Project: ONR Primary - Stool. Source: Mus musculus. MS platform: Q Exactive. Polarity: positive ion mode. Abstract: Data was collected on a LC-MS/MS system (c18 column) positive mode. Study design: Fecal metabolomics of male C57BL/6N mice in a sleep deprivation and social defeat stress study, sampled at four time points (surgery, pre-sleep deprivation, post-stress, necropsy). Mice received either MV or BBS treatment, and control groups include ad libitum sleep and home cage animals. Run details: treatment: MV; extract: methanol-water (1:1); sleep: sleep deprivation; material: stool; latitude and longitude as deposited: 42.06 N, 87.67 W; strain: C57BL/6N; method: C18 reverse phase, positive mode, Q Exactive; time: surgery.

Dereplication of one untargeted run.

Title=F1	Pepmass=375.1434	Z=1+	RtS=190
Masse 65.8930 Int. 0.05
Masse 70.0656 Int. 0.13
Masse 146.8967 Int. 0.05
Masse 229.0853 Int. 0.08 "C14H13O3+"
Masse 237.0910 Int. 0.08 "C16H13O2+"
Masse 255.1018 Int. 0.13 "C16H15O3+"
Masse 265.0856 Int. 0.08 "C17H13O3+"
Masse 283.0959 Int. 0.87 "C17H15O4+"
Masse 285.1108 Int. 0.06
Masse 297.1120 Int. 0.25 "C18H17O4+"
Masse 315.1227 Int. 0.13 "C18H19O5+"
Masse 325.1058 Int. 0.09 "C19H17O5+"
Masse 339.1223 Int. 0.07 "C20H19O5+"
Masse 343.1185 Int. 1.00 "C19H19O6+"
Masse 350.8178 Int. 0.06
Masse 357.1325 Int. 0.13 "C20H21O6+"
Masse 358.1320 Int. 0.07
Masse 375.1446 Int. 0.34 "C20H23O7+ precursor"
ID: Level 4: C20H22O7 | [M+H]+.

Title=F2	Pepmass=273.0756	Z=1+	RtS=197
Masse 81.0700 Int. 0.04
Masse 91.0543 Int. 0.05 "C7H7+"
Masse 93.0693 Int. 0.05 "C7H9+"
Masse 95.0490 Int. 0.24 "C6H7O+"
Masse 106.0360 Int. 0.04
Masse 107.0491 Int. 0.30 "C7H7O+"
Masse 121.0646 Int. 0.05 "C8H9O+"
Masse 123.0440 Int. 1.00 "C7H7O2+"
Masse 131.0851 Int. 0.06
Masse 133.1010 Int. 0.05
Masse 135.0808 Int. 0.04
Masse 139.0389 Int. 0.06 "C7H7O3+"
Masse 145.1017 Int. 0.20
Masse 147.0805 Int. 0.06
Masse 151.0392 Int. 0.09 "C8H7O3+"
Masse 153.0182 Int. 0.09 "C7H5O4+"
Masse 157.1005 Int. 0.06 "C12H13+"
Masse 161.0958 Int. 0.05
Masse 179.0340 Int. 0.48 "C9H7O4+"
Masse 213.1637 Int. 0.07
Masse 249.0429 Int. 0.09
Masse 255.1748 Int. 0.05
Masse 273.0757 Int. 0.87 "C15H13O5+ precursor"
ID: Likely formula C15H12O5 ([M+H]+, ion C15H13O5+). Likely class: Isoflavonoids.
Structure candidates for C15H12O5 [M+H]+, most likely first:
  6-Hydroxydihydrodaidzein, O=C1c2cc(O)c(O)cc2OCC1c1ccc(O)cc1: 0.22
  BIDD:ER0071, O=C1c2c(O)cc(O)cc2OCC1c1ccc(O)cc1: 0.08
  7,8-dihydroxy-3-(4-hydroxyphenyl)-3,4-dihydrochromen-2-one, O=C1Oc2c(ccc(O)c2O)CC1c1ccc(O)cc1: 0.05
  2-[(4-hydroxyphenyl)methyl]-1-benzofuran-3,6,7-triol, Oc1ccc(Cc2oc3c(O)c(O)ccc3c2O)cc1: 0.04
  8-Hydroxydihydrodaidzein, O=C1c2ccc(O)c(O)c2OCC1c1ccc(O)cc1: 0.03
  not listed: 0.58

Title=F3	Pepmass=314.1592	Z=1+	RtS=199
Masse 50.0745 Int. 0.02
Masse 55.0549 Int. 0.13 "C4H7+"
Masse 65.9814 Int. 0.02
Masse 83.0856 Int. 0.35 "C6H11+"
Masse 84.0812 Int. 0.02
Masse 95.0856 Int. 0.02
Masse 107.0495 Int. 0.09 "C7H7O+"
Masse 108.0528 Int. 0.02
Masse 110.0712 Int. 0.02
Masse 126.0912 Int. 1.00 "C7H12NO+"
Masse 194.1186 Int. 0.02
Masse 196.1337 Int. 0.08 "C11H18NO2+"
Masse 236.1277 Int. 0.20 "C13H18NO3+"
Masse 250.1451 Int. 0.07
Masse 278.1400 Int. 0.12
Masse 296.1500 Int. 0.11 "C15H22NO5+"
Masse 296.1805 Int. 0.02
Masse 314.1620 Int. 0.10 "C15H24NO6+ precursor"
ID: Ion formula C15H24NO6+; adduct and structure open. Likely class: Carboxylic acids and derivatives.

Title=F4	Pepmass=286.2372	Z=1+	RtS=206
Masse 67.0544 Int. 0.05 "C5H7+"
Masse 70.0655 Int. 0.56 "C4H8N+"
Masse 75.9407 Int. 0.07
Masse 84.0806 Int. 0.06 "C5H10N+"
Masse 85.0284 Int. 0.72 "C4H5O2+"
Masse 95.0853 Int. 0.07 "C7H11+"
Masse 222.0201 Int. 0.06
Masse 240.1607 Int. 0.10
Masse 240.1966 Int. 0.12 "C14H26NO2+"
Masse 241.0305 Int. 0.07
Masse 263.0228 Int. 0.30
Masse 268.2257 Int. 0.45
Masse 286.2365 Int. 1.00 "C16H32NO3+ precursor"
ID: Ion formula C16H32NO3+; adduct and structure open.
Structure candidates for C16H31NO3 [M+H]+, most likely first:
  ethyl 4-(4-tert-butylazepan-1-yl)-3-hydroxybutanoate, CCOC(=O)CC(O)CN1CCCC(C(C)(C)C)CC1: 0.10
  not listed: 0.90

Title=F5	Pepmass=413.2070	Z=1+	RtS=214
Masse 57.9891 Int. 0.01
Masse 70.0655 Int. 0.03
Masse 72.0809 Int. 0.03
Masse 84.0807 Int. 0.02
Masse 107.0483 Int. 0.02
Masse 117.0341 Int. 0.02 "C8H5O+"
Masse 139.9139 Int. 0.02
Masse 145.0283 Int. 0.26 "C9H5O2+"
Masse 147.0448 Int. 0.02
Masse 149.0606 Int. 0.02
Masse 177.0545 Int. 1.00 "C10H9O3+"
Masse 178.0579 Int. 0.03
Masse 220.1331 Int. 0.15 "C13H18NO2+"
Masse 237.1596 Int. 0.26 "C13H21N2O2+"
Masse 278.3290 Int. 0.02
Masse 288.8924 Int. 0.02
Masse 320.1547 Int. 0.02
Masse 359.2651 Int. 0.02
Masse 395.2421 Int. 0.03
Masse 413.2065 Int. 0.03 "C23H29N2O5+ precursor"
ID: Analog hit: Diferuloyl putrescine | COc1cc(C=CC(=O)NCCCCNC(=O)C=Cc2ccc(O)c(OC)c2)ccc1O | [M+H]+ | delta -27.9949 | -CO. Formula C23H28N2O5, [M+H]+. The scaffold is a hypothesis.

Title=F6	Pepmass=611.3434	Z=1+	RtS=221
Masse 55.0548 Int. 0.03
Masse 83.0859 Int. 0.04
Masse 86.0967 Int. 0.04 "C5H12N+"
Masse 98.9854 Int. 0.03
Masse 121.8867 Int. 0.04
Masse 180.1015 Int. 0.14 "C10H14NO2+"
Masse 194.0800 Int. 0.05
Masse 245.1271 Int. 0.04
Masse 271.1418 Int. 0.04
Masse 285.1591 Int. 0.07 "C17H21N2O2+"
Masse 301.1547 Int. 0.26 "C17H21N2O3+"
Masse 314.0203 Int. 0.03
Masse 329.1472 Int. 0.04
Masse 343.1652 Int. 0.28 "C19H23N2O4+"
Masse 344.1722 Int. 1.00 "C19H24N2O4+•"
Masse 395.4418 Int. 0.04
Masse 413.4203 Int. 0.04
Masse 445.8949 Int. 0.04
Masse 468.2495 Int. 0.94 "C26H34N3O5+"
Masse 469.2544 Int. 0.15
Masse 593.3343 Int. 0.30 "C33H45N4O6+"
ID: Likely formula C33H46N4O7 ([M+H]+, ion C33H47N4O7+). Likely class: Tetrapyrroles and derivatives.

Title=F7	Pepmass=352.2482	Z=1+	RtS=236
Masse 57.0338 Int. 0.01 "C3H5O+"
Masse 74.0238 Int. 0.01 "C2H4NO2+"
Masse 83.0495 Int. 0.01 "C5H7O+"
Masse 83.0855 Int. 0.01 "C6H11+"
Masse 95.0853 Int. 0.01 "C7H11+"
Masse 114.9078 Int. 0.01
Masse 127.0255 Int. 0.01
Masse 128.1531 Int. 0.01
Masse 210.0583 Int. 0.04
Masse 262.2168 Int. 0.01 "C17H28NO+"
Masse 290.2110 Int. 0.09 "C18H28NO2+"
Masse 308.2215 Int. 0.06 "C18H30NO3+"
Masse 333.2056 Int. 0.01
Masse 334.2363 Int. 0.11 "C20H32NO3+"
Masse 352.2489 Int. 1.00 "C20H34NO4+ precursor"
ID: Best ion formula, uncertain: C20H34NO4+.

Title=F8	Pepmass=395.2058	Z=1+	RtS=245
Masse 63.0946 Int. 0.14
Masse 67.0544 Int. 0.26 "C5H7+"
Masse 77.9508 Int. 0.18
Masse 79.0544 Int. 0.18 "C6H7+"
Masse 81.0701 Int. 0.27 "C6H9+"
Masse 83.0855 Int. 0.19 "C6H11+"
Masse 84.0809 Int. 0.26
Masse 91.0540 Int. 0.32 "C7H7+"
Masse 93.0697 Int. 0.25 "C7H9+"
Masse 95.0856 Int. 0.25 "C7H11+"
Masse 96.1153 Int. 0.15
Masse 97.1013 Int. 0.88 "C7H13+"
Masse 102.0571 Int. 0.15
Masse 107.0856 Int. 0.36 "C8H11+"
Masse 109.1016 Int. 0.19 "C8H13+"
Masse 125.0961 Int. 1.00 "C8H13O+"
Masse 133.1007 Int. 0.40 "C10H13+"
Masse 135.0807 Int. 0.17 "C9H11O+"
Masse 153.0907 Int. 0.25 "C9H13O2+"
Masse 179.1062 Int. 0.26 "C11H15O2+"
Masse 189.1123 Int. 0.70 "C9H17O4+"
Masse 197.1170 Int. 0.29 "C11H17O3+"
Masse 339.7440 Int. 0.18
Masse 377.1916 Int. 0.24
Masse 377.2323 Int. 0.24
ID: Formula only (level 4): C21H30O7, [M+H]+.

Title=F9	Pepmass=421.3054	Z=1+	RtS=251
Masse 84.0810 Int. 0.33 "C5H10N+"
Masse 93.0690 Int. 0.06 "C7H9+"
Masse 95.0853 Int. 0.11 "C7H11+"
Masse 107.0857 Int. 0.08 "C8H11+"
Masse 119.0854 Int. 0.08 "C9H11+"
Masse 130.0864 Int. 0.06 "C6H12NO2+"
Masse 133.1009 Int. 0.08 "C10H13+"
Masse 147.1164 Int. 0.07 "C11H15+"
Masse 159.1165 Int. 0.07 "C12H15+"
Masse 162.9482 Int. 0.05
Masse 177.1633 Int. 0.07 "C13H21+"
Masse 292.2273 Int. 0.09 "C18H30NO2+"
Masse 294.2425 Int. 0.11 "C18H32NO2+"
Masse 343.3042 Int. 0.05
Masse 359.0683 Int. 0.05
Masse 360.2884 Int. 0.22 "C23H38NO2+"
Masse 376.2852 Int. 0.11 "C23H38NO3+"
Masse 421.3061 Int. 1.00 "C24H41N2O4+ precursor"
ID: Best ion formula, uncertain: C24H41N2O4+.

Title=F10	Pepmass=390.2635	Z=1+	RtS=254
Masse 55.0548 Int. 0.03 "C4H7+"
Masse 81.0701 Int. 0.03 "C6H9+"
Masse 93.0702 Int. 0.02 "C7H9+"
Masse 100.8996 Int. 0.02
Masse 101.0601 Int. 0.03 "C5H9O2+"
Masse 105.0697 Int. 0.02 "C8H9+"
Masse 107.0858 Int. 0.04 "C8H11+"
Masse 121.1014 Int. 0.02 "C9H13+"
Masse 143.0856 Int. 0.02 "C11H11+"
Masse 145.1017 Int. 0.04 "C11H13+"
Masse 157.1018 Int. 0.03 "C12H13+"
Masse 159.1167 Int. 0.04 "C12H15+"
Masse 161.1328 Int. 0.02 "C12H17+"
Masse 185.1327 Int. 0.03 "C14H17+"
Masse 197.1306 Int. 0.02
Masse 272.2001 Int. 0.20 "C18H26NO+"
Masse 290.2113 Int. 0.10 "C18H28NO2+"
Masse 292.1319 Int. 0.02
Masse 318.2326 Int. 0.02
Masse 335.7336 Int. 0.02
Masse 353.2482 Int. 0.08
Masse 354.2541 Int. 0.03
Masse 371.2596 Int. 0.04
Masse 372.2644 Int. 0.04
Masse 377.4250 Int. 0.02
Masse 390.2649 Int. 1.00 "C23H36NO4+ precursor"
ID: Ion formula C23H36NO4+; adduct and structure open.
Structure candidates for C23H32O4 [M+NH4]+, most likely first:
  CC(=O)OC1CCC2(C)C(=CCC3C2CCC2(C)C3CC3OC32C(C)=O)C1: 0.08
  Canarigenin, CC12CCC(O)C=C1CCC1C2CCC2(C)C(C3=CC(=O)OC3)CCC12O: 0.04
  not listed: 0.88

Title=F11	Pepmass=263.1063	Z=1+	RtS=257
Masse 67.0545 Int. 0.11 "C5H7+"
Masse 70.0653 Int. 0.07
Masse 79.0544 Int. 0.09 "C6H7+"
Masse 79.9071 Int. 0.06
Masse 81.0700 Int. 0.10 "C6H9+"
Masse 91.0544 Int. 0.09 "C7H7+"
Masse 93.0698 Int. 0.07 "C7H9+"
Masse 95.0854 Int. 0.10
Masse 105.0701 Int. 0.08 "C8H9+"
Masse 107.0491 Int. 0.10 "C7H7O+"
Masse 107.0853 Int. 0.14
Masse 119.0489 Int. 0.08 "C8H7O+"
Masse 119.0854 Int. 0.11
Masse 120.0807 Int. 0.08
Masse 120.0896 Int. 0.06
Masse 121.1011 Int. 0.14
Masse 133.1012 Int. 0.06
Masse 135.0443 Int. 0.10 "C8H7O2+"
Masse 135.1161 Int. 0.08
Masse 145.1003 Int. 0.07
Masse 147.0802 Int. 0.07 "C10H11O+"
Masse 161.1324 Int. 0.07
Masse 191.9325 Int. 0.06
Masse 217.1581 Int. 0.07
Masse 235.1109 Int. 0.07 "C17H15O+"
Masse 245.0959 Int. 0.48 "C18H13O+"
Masse 248.0821 Int. 0.13 "C17H12O2+•"
Masse 263.1056 Int. 1.00 "C18H15O2+ precursor"
ID: The ion is best explained as C18H15O2+.

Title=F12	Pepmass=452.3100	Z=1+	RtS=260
Masse 57.0703 Int. 0.06
Masse 67.0546 Int. 0.02
Masse 71.0858 Int. 0.05
Masse 81.0700 Int. 0.04 "C6H9+"
Masse 83.0605 Int. 0.02 "C4H7N2+"
Masse 93.0450 Int. 0.01 "C5H5N2+"
Masse 93.0698 Int. 0.01
Masse 95.0604 Int. 0.06 "C5H7N2+"
Masse 95.0855 Int. 0.01 "C7H11+"
Masse 110.0712 Int. 0.48 "C5H8N3+"
Masse 111.0554 Int. 0.01
Masse 111.0742 Int. 0.01
Masse 112.0869 Int. 0.05 "C5H10N3+"
Masse 121.1012 Int. 0.01
Masse 123.1168 Int. 0.02
Masse 141.1272 Int. 0.03
Masse 145.1012 Int. 0.01
Masse 156.0767 Int. 0.26 "C6H10N3O2+"
Masse 157.0801 Int. 0.01
Masse 159.1165 Int. 0.01
Masse 303.0493 Int. 0.01
Masse 388.2951 Int. 0.01
Masse 406.2514 Int. 0.01
Masse 406.3058 Int. 0.24 "C23H40N3O3+"
Masse 407.3083 Int. 0.03
Masse 408.3229 Int. 0.03
Masse 434.3015 Int. 0.01 "C24H40N3O4+"
Masse 452.3116 Int. 1.00 "C24H42N3O5+ precursor"
ID: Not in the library, but it fragments like FA 18:2 amide of histidine offset by +34.0055 = +H2O2. So [M+H]+ of C24H41N3O5. The scaffold is a hypothesis.

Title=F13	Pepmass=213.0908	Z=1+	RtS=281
Masse 69.0700 Int. 0.03
Masse 70.0654 Int. 0.03
Masse 79.0544 Int. 0.03
Masse 83.0858 Int. 0.03
Masse 88.0758 Int. 0.03
Masse 91.0542 Int. 0.15 "C7H7+"
Masse 91.9884 Int. 0.01
Masse 103.0543 Int. 0.06 "C8H7+"
Masse 105.0701 Int. 0.02
Masse 107.0492 Int. 0.53 "C7H7O+"
Masse 107.0855 Int. 0.02
Masse 108.0523 Int. 0.02
Masse 109.0281 Int. 0.03
Masse 119.0855 Int. 0.02
Masse 121.0285 Int. 0.07 "C7H5O2+"
Masse 129.0700 Int. 0.02
Masse 135.0440 Int. 1.00 "C8H7O2+"
Masse 136.0471 Int. 0.03
Masse 143.0854 Int. 0.07 "C11H11+"
Masse 145.1002 Int. 0.02
Masse 157.1016 Int. 0.11 "C12H13+"
Masse 167.0857 Int. 0.07 "C13H11+"
Masse 171.1165 Int. 0.07
Masse 185.0967 Int. 0.02
Masse 185.1330 Int. 0.02
Masse 195.0804 Int. 0.02
Masse 198.0693 Int. 0.02
Masse 213.0910 Int. 0.73 "C14H13O2+ precursor"
ID: Ion formula C14H13O2+; adduct and structure open.

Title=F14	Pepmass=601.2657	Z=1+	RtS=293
Masse 78.8898 Int. 0.03
Masse 243.1133 Int. 0.05 "C14H15N2O2+"
Masse 285.1243 Int. 0.13
Masse 299.1382 Int. 1.00 "C17H19N2O3+"
Masse 301.1554 Int. 0.05 "C17H21N2O3+"
Masse 301.9261 Int. 0.04
Masse 303.1342 Int. 0.04
Masse 315.1693 Int. 0.11 "C18H23N2O3+"
ID: Ion formula C33H37N4O7+; adduct and structure open. Likely class: Tetrapyrroles and derivatives.

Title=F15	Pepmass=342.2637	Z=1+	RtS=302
Masse 57.0338 Int. 0.02
Masse 60.0812 Int. 0.15 "C3H10N+"
Masse 81.0701 Int. 0.04
Masse 85.0285 Int. 1.00 "C4H5O2+"
Masse 93.0702 Int. 0.02
Masse 95.0854 Int. 0.04
Masse 97.1010 Int. 0.02
Masse 107.0856 Int. 0.02
Masse 121.1009 Int. 0.02
Masse 144.1022 Int. 0.02
Masse 163.1482 Int. 0.07 "C12H19+"
Masse 193.0511 Int. 0.02
Masse 244.1767 Int. 0.02
Masse 268.0996 Int. 0.02
Masse 283.1896 Int. 0.06 "C16H27O4+"
Masse 329.8219 Int. 0.02
Masse 342.2636 Int. 0.39 "C19H36NO4+ precursor"
ID: CAR 12:1, C19H35NO4, [M+H]+; acylcarnitine by its class-specific fragments. Double-bond position and branching are not determined.

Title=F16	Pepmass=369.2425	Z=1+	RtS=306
Masse 81.0700 Int. 0.09 "C6H9+"
Masse 95.0854 Int. 0.18 "C7H11+"
Masse 97.0648 Int. 0.25 "C6H9O+"
Masse 105.0699 Int. 0.08 "C8H9+"
Masse 107.0856 Int. 0.15 "C8H11+"
Masse 109.0646 Int. 0.26 "C7H9O+"
Masse 119.0857 Int. 0.09 "C9H11+"
Masse 121.1009 Int. 0.05 "C9H13+"
Masse 123.0801 Int. 0.07 "C8H11O+"
Masse 133.1014 Int. 0.06 "C10H13+"
Masse 145.1010 Int. 0.41 "C11H13+"
Masse 147.1172 Int. 0.08 "C11H15+"
Masse 159.1165 Int. 0.05 "C12H15+"
Masse 163.1116 Int. 0.07 "C11H15O+"
Masse 177.1281 Int. 0.06 "C12H17O+"
Masse 185.1326 Int. 0.07 "C14H17+"
Masse 197.1326 Int. 0.15 "C15H17+"
Masse 199.1482 Int. 0.13 "C15H19+"
Masse 201.1630 Int. 0.05 "C15H21+"
Masse 209.1321 Int. 0.14 "C16H17+"
Masse 213.1635 Int. 0.18 "C16H21+"
Masse 227.1792 Int. 0.06 "C17H23+"
Masse 305.2262 Int. 0.17 "C23H29+"
Masse 323.2368 Int. 1.00 "C23H31O+"
Masse 324.2408 Int. 0.06
Masse 333.2227 Int. 0.08
Masse 351.2314 Int. 0.24 "C24H31O2+"
Masse 369.2419 Int. 0.51 "C24H33O3+ precursor"
ID: Ion formula C24H33O3+; adduct and structure open. Likely class: Steroids and steroid derivatives.
Structure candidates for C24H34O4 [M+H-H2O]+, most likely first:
  3,12-Dioxochol-4-en-24-oic Acid, CC(CCC(=O)O)C1CCC2C3CCC4=CC(=O)CCC4(C)C3CC(=O)C12C: 0.17
  not listed: 0.83

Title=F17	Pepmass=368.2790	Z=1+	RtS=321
Masse 60.0812 Int. 0.19 "C3H10N+"
Masse 67.0546 Int. 0.02
Masse 69.0702 Int. 0.03
Masse 81.0701 Int. 0.04 "C6H9+"
Masse 85.0284 Int. 1.00 "C4H5O2+"
Masse 91.0541 Int. 0.01
Masse 95.0855 Int. 0.04 "C7H11+"
Masse 97.1014 Int. 0.01
Masse 107.0853 Int. 0.01
Masse 109.1009 Int. 0.05 "C8H13+"
Masse 119.0854 Int. 0.02
Masse 121.1013 Int. 0.01
Masse 123.1167 Int. 0.04 "C9H15+"
Masse 133.1013 Int. 0.04
Masse 144.1019 Int. 0.04
Masse 147.1164 Int. 0.01
Masse 189.1637 Int. 0.06 "C14H21+"
Masse 207.1758 Int. 0.01
Masse 368.2795 Int. 0.43 "C21H38NO4+ precursor"
ID: Ion formula C21H38NO4+; adduct and structure open. Likely class: Fatty Acyls.

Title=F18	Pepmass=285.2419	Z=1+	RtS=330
Masse 51.9112 Int. 0.03
Masse 55.0547 Int. 0.07 "C4H7+"
Masse 57.0341 Int. 0.25 "C3H5O+"
Masse 57.0704 Int. 0.61 "C4H9+"
Masse 67.0547 Int. 0.09 "C5H7+"
Masse 69.0703 Int. 0.26 "C5H9+"
Masse 71.0858 Int. 0.65 "C5H11+"
Masse 81.0701 Int. 0.25 "C6H9+"
Masse 83.0858 Int. 0.07 "C6H11+"
Masse 85.1013 Int. 0.35 "C6H13+"
Masse 89.0601 Int. 0.05
Masse 95.0856 Int. 0.48 "C7H11+"
Masse 97.1014 Int. 0.05 "C7H13+"
Masse 107.0855 Int. 0.07 "C8H11+"
Masse 109.1012 Int. 0.21 "C8H13+"
Masse 111.1175 Int. 0.05 "C8H15+"
Masse 159.1170 Int. 0.07
Masse 211.2046 Int. 0.07 "C14H27O+"
Masse 229.2166 Int. 0.11 "C14H29O2+"
Masse 285.2428 Int. 1.00 "C17H33O3+ precursor"
ID: Ion formula C17H33O3+; adduct and structure open. Likely class: Glycerolipids.

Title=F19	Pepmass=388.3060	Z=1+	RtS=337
Masse 58.0658 Int. 0.11 "C3H8N+"
Masse 69.0706 Int. 0.06 "C5H9+"
Masse 79.0547 Int. 0.06
Masse 81.0704 Int. 0.09 "C6H9+"
Masse 86.0603 Int. 0.53 "C4H8NO+"
Masse 88.0760 Int. 0.10
Masse 95.0860 Int. 0.09 "C7H11+"
Masse 102.0555 Int. 0.06 "C4H8NO2+"
Masse 131.1181 Int. 0.07
Masse 132.0654 Int. 1.00 "C5H10NO3+"
Masse 228.0971 Int. 0.06
Masse 388.3054 Int. 0.44 "C21H42NO5+ precursor"
ID: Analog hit: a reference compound | CCCCCCCCCCCCCCCC(=O)NC(CCC(=O)O)C(=O)O | [M+H]+ | delta +2.0157 | +H2. Formula C21H41NO5, [M+H]+. The scaffold is a hypothesis.

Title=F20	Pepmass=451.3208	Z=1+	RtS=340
Masse 81.0700 Int. 0.28 "C6H9+"
Masse 93.0699 Int. 0.17 "C7H9+"
Masse 95.0855 Int. 0.59 "C7H11+"
Masse 105.0697 Int. 0.17 "C8H9+"
Masse 107.0852 Int. 0.38 "C8H11+"
Masse 109.1010 Int. 0.66 "C8H13+"
Masse 119.0853 Int. 0.36 "C9H11+"
Masse 121.1011 Int. 0.30 "C9H13+"
Masse 133.1010 Int. 0.32 "C10H13+"
Masse 135.1167 Int. 0.31 "C10H15+"
Masse 145.1009 Int. 0.38 "C11H13+"
Masse 147.1167 Int. 0.25 "C11H15+"
Masse 149.1325 Int. 0.17 "C11H17+"
Masse 159.1171 Int. 0.31 "C12H15+"
Masse 161.1320 Int. 0.31 "C12H17+"
Masse 171.1166 Int. 0.30 "C13H15+"
Masse 173.1326 Int. 0.48 "C13H17+"
Masse 185.1325 Int. 0.24 "C14H17+"
Masse 187.1480 Int. 0.25 "C14H19+"
Masse 189.1637 Int. 0.20 "C14H21+"
Masse 199.1479 Int. 0.20 "C15H19+"
Masse 201.1636 Int. 0.56 "C15H21+"
Masse 203.1793 Int. 0.19 "C15H23+"
Masse 213.1633 Int. 0.19
Masse 215.1791 Int. 0.33 "C16H23+"
Masse 231.1384 Int. 0.19 "C15H19O2+"
Masse 433.3102 Int. 0.24 "C30H41O2+"
Masse 451.3194 Int. 1.00 "C30H43O3+ precursor"
ID: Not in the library, but it fragments like a known compound (CC(=CCCC(C)C1CCC2(C)C3=CCC4C(C)(C)C(=O)CCC4(C)C3CCC12C)C(=O)O) offset by -4.0313 = -H4. So [M+H]+ of C30H42O3. Probably four fewer hydrogens (two more double bonds or rings); the site is not known. The formula is firmer than the structure.

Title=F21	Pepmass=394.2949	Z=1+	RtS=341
Masse 55.0547 Int. 0.02
Masse 60.0812 Int. 0.19 "C3H10N+"
Masse 67.0546 Int. 0.07 "C5H7+"
Masse 69.0701 Int. 0.05 "C5H9+"
Masse 79.0544 Int. 0.05 "C6H7+"
Masse 81.0700 Int. 0.11 "C6H9+"
Masse 83.0857 Int. 0.03
Masse 85.0284 Int. 1.00 "C4H5O2+"
Masse 91.0543 Int. 0.02
Masse 93.0698 Int. 0.11 "C7H9+"
Masse 95.0854 Int. 0.10 "C7H11+"
Masse 96.0442 Int. 0.08 "C5H6NO+"
Masse 107.0854 Int. 0.09 "C8H11+"
Masse 109.1014 Int. 0.05 "C8H13+"
Masse 121.1009 Int. 0.07 "C9H13+"
Masse 123.1168 Int. 0.02
Masse 131.0851 Int. 0.01
Masse 135.1166 Int. 0.05 "C10H15+"
Masse 144.1017 Int. 0.04 "C7H14NO2+"
Masse 145.1008 Int. 0.02
Masse 149.1325 Int. 0.02
Masse 157.0497 Int. 0.06 "C7H9O4+"
Masse 159.1166 Int. 0.02
Masse 187.1474 Int. 0.02
Masse 189.1637 Int. 0.02
Masse 191.1786 Int. 0.06 "C14H23+"
Masse 215.1792 Int. 0.03
Masse 394.2949 Int. 0.63 "C23H40NO4+ precursor"
ID: Lipid: CAR 16:3 (C23H39NO4, [M+H]+). The chain is known only by its carbons and double bonds.

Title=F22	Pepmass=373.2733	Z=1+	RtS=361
Masse 70.8871 Int. 0.05
Masse 81.0702 Int. 0.05 "C6H9+"
Masse 85.0284 Int. 0.40 "C4H5O2+"
Masse 87.0547 Int. 0.04
Masse 93.0697 Int. 0.08 "C7H9+"
Masse 121.1018 Int. 0.05 "C9H13+"
Masse 149.0960 Int. 1.00 "C10H13O+"
Masse 175.1131 Int. 0.06
Masse 189.1282 Int. 0.08 "C13H17O+"
Masse 203.1440 Int. 0.08
Masse 255.2318 Int. 0.12 "C16H31O2+"
Masse 373.2753 Int. 0.10 "C24H37O3+ precursor"
ID: Ion formula C24H37O3+; adduct and structure open. May be an in-source fragment.
